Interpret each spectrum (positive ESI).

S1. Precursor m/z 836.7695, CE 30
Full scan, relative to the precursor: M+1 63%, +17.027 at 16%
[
#1 88.052 = 25
#2 95.086 = 31 = C7H11+
#3 109.101 = 28 = C8H13+
#4 321.140 = 29
#5 352.767 = 26
#6 365.751 = 30
#7 397.998 = 32
#8 463.944 = 34
#9 549.490 = 37
#10 563.498 = 100
#11 565.517 = 57 = C36H69O4+
#12 696.278 = 31
#13 758.298 = 37
]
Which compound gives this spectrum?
Lipid: TG 49:1 (C52H98O6, [M+NH4]+). RT = 31.6 min

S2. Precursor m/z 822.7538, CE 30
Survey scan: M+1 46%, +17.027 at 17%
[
#1 57.070 = 17 = C4H9+
#2 67.991 = 15
#3 71.085 = 21 = C5H11+
#4 81.033 = 16 = C5H5O+
#5 92.009 = 22
#6 95.085 = 20 = C7H11+
#7 102.974 = 16
#8 109.100 = 16 = C8H13+
#9 123.117 = 17 = C9H15+
#10 223.945 = 20
#11 549.485 = 100 = C35H65O4+
#12 551.501 = 44 = C35H67O4+
#13 578.771 = 21
]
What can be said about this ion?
triacylglycerol; TG 48:1; C51H96O6; [M+NH4]+. RT = 31.6 min

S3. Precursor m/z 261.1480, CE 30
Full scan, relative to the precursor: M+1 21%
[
#1 57.070 = 15 = C4H9+
#2 71.085 = 14 = C5H11+
#3 121.028 = 4
#4 149.023 = 100 = C8H5O3+
]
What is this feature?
The ion is C16H21O3+. Class: Benzene and substituted derivatives. RT = 31.7 min

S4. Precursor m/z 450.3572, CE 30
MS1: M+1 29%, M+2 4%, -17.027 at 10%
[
#1 60.081 = 100 = C3H10N+
#2 149.023 = 8 = C8H5O3+
]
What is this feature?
The ion is C27H48NO4+. RT = 31.7 min

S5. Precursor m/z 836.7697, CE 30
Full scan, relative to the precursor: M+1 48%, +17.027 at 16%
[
#1 67.054 = 52 = C5H7+
#2 69.070 = 37 = C5H9+
#3 71.085 = 39 = C5H11+
#4 81.070 = 44 = C6H9+
#5 83.085 = 46 = C6H11+
#6 95.085 = 64 = C7H11+
#7 97.101 = 50 = C7H13+
#8 265.327 = 37
#9 355.002 = 38
#10 459.737 = 39
#11 537.472 = 52
#12 563.503 = 100 = C36H67O4+
#13 621.668 = 41
#14 696.373 = 44
]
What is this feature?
Best ion formula, uncertain: C52H102NO6+. RT = 31.7 min

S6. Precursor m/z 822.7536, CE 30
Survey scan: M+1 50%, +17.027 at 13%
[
#1 57.070 = 21 = C4H9+
#2 69.070 = 29 = C5H9+
#3 71.086 = 25 = C5H11+
#4 92.008 = 37
#5 95.085 = 34 = C7H11+
#6 120.856 = 22
#7 518.658 = 22
#8 549.485 = 100 = C35H65O4+
#9 551.500 = 56 = C35H67O4+
]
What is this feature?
[M+NH4]+ of TG 48:1, C51H96O6 (rule-based lipid annotation). RT = 31.7 min

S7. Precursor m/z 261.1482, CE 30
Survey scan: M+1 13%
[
#1 57.070 = 14 = C4H9+
#2 65.038 = 2
#3 71.085 = 15 = C5H11+
#4 121.028 = 4 = C7H5O2+
#5 149.023 = 100 = C8H5O3+
]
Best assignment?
The ion is C16H21O3+. RT = 31.8 min

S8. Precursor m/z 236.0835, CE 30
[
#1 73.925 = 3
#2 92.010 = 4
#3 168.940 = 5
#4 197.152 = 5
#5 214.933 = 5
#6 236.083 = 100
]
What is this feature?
Unassigned. RT = 31.8 min

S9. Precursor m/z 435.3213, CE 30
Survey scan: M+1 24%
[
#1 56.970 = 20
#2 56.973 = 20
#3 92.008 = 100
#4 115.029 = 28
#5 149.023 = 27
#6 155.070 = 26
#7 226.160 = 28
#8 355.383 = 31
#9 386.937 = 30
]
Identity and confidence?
Unassigned. RT = 31.8 min

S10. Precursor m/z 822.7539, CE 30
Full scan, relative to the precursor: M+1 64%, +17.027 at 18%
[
#1 57.070 = 34 = C4H9+
#2 57.089 = 16
#3 69.070 = 25 = C5H9+
#4 71.085 = 21 = C5H11+
#5 81.070 = 38 = C6H9+
#6 83.085 = 23 = C6H11+
#7 84.949 = 16
#8 85.101 = 25 = C6H13+
#9 95.085 = 32 = C7H11+
#10 97.101 = 20 = C7H13+
#11 109.101 = 24 = C8H13+
#12 168.130 = 21
#13 292.819 = 22
#14 296.791 = 19
#15 448.441 = 21
#16 549.488 = 100 = C35H65O4+
#17 551.500 = 47
]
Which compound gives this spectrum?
Level 3: TG 48:1 | C51H96O6 | [M+NH4]+. RT = 31.9 min

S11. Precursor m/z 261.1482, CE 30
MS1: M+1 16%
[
#1 57.070 = 15 = C4H9+
#2 71.085 = 15 = C5H11+
#3 121.028 = 3
#4 149.023 = 100 = C8H5O3+
]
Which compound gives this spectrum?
The ion is C16H21O3+. RT = 31.9 min

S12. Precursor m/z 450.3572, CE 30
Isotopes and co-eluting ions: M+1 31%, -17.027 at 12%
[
#1 60.081 = 100 = C3H10N+
#2 149.023 = 8 = C8H5O3+
]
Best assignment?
The ion is C27H48NO4+. RT = 31.9 min

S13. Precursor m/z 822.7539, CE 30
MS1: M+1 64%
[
#1 57.070 = 25 = C4H9+
#2 67.054 = 10 = C5H7+
#3 69.070 = 12 = C5H9+
#4 71.085 = 30 = C5H11+
#5 81.070 = 25 = C6H9+
#6 83.085 = 26 = C6H11+
#7 88.102 = 12
#8 95.085 = 31 = C7H11+
#9 97.101 = 14 = C7H13+
#10 99.090 = 13
#11 102.962 = 13
#12 102.970 = 14
#13 111.117 = 15 = C8H15+
#14 134.018 = 13
#15 279.902 = 14
#16 549.487 = 100 = C35H65O4+
#17 551.500 = 42
#18 570.482 = 16
#19 577.512 = 18
]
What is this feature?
triacylglycerol; TG 48:1; C51H96O6; [M+NH4]+. RT = 32.0 min

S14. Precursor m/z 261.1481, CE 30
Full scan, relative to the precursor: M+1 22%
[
#1 57.070 = 16 = C4H9+
#2 71.085 = 15 = C5H11+
#3 121.028 = 4
#4 149.023 = 100 = C8H5O3+
]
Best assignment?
The ion is C16H21O3+. Class: Benzene and substituted derivatives. RT = 32.0 min

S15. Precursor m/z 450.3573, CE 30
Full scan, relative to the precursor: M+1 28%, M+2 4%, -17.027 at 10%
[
#1 60.081 = 100 = C3H10N+
#2 149.023 = 7 = C8H5O3+
]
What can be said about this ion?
The ion is C27H48NO4+. RT = 32.0 min

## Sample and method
Sample origin: Mus musculus
Mass spectrometer: Thermo Q Exactive Orbitrap
Run details: treatment: branched-chain fatty acid mix (iso-FA 16:0, iso-FA 17:0, anteiso-FA 17:0); dose: 100 uM; material: differentiated adipocytes (cultured cells); genotype: wild type; strain: 3T3-L1; time: 96 h
Data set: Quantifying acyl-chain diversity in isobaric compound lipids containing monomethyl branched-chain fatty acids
